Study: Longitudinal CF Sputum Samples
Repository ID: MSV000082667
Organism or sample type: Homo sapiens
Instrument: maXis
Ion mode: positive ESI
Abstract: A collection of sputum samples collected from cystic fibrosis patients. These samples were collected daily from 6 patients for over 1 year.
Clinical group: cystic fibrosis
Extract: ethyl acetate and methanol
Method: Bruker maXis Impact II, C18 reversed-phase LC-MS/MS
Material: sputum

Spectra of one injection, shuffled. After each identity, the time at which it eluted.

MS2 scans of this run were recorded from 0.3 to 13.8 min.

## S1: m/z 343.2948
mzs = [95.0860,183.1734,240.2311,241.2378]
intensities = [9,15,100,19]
label = ["C7H11+","C12H23O+","C15H30NO+",""]
Call: Composition C19H39N2O3+; not identified further. Class: Carboxylic acids and derivatives. (p = 1.00). RT = 5.5 min

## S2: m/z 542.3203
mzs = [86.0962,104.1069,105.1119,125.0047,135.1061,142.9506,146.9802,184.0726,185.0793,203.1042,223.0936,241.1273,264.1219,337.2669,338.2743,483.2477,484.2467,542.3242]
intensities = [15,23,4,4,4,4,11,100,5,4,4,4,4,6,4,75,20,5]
label = ["C5H12N+","C5H14NO+","","","","C2HNaO4P+","","","C9H13O4+","C11H16NaO2+","","","C14H18NO4+","","","C23H41NaO7P+ (C3H9N lost)","","C26H50NNaO7P+ precursor"]
Call: Composition C26H50NNaO7P+; not identified further. Class: Glycerophospholipids. (p = 0.97). RT = 6.6 min

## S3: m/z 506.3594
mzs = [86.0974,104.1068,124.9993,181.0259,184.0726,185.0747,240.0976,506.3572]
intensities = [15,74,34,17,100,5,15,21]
label = ["","C5H14NO+","C2H6O4P+","C5H10O5P+","","","","C26H53NO6P+ precursor"]
Call: Composition C26H53NO6P+; not identified further. Class: Glycerophospholipids. (p = 1.00). RT = 7.1 min

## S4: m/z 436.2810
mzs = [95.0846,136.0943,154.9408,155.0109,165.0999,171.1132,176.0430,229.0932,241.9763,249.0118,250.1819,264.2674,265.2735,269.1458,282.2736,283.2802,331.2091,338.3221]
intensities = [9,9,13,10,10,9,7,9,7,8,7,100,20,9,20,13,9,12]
label = ["C7H11+","","","","","","","","","","","C18H34N+","","","","","",""]
Call: Composition C21H43NO6P+; not identified further. (p = 0.90). RT = 6.6 min

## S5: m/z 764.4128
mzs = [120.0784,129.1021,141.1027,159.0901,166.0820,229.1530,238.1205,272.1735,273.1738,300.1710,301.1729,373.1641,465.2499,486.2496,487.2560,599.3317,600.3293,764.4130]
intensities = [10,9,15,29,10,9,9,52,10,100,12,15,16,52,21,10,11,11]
label = ["","C6H13N2O+","C7H13N2O+","C10H11N2+","C4H12N3O4+","C11H21N2O3+","","C14H20N6+•","","C19H24O3+•","","","","","","C34H43N6O4+","","C43H54N7O6+ precursor"]
Call: C43H54N7O6+; most likely C43H53N7O6 as [M+H]+. No structure assigned. (p = 0.91). RT = 5.4 min
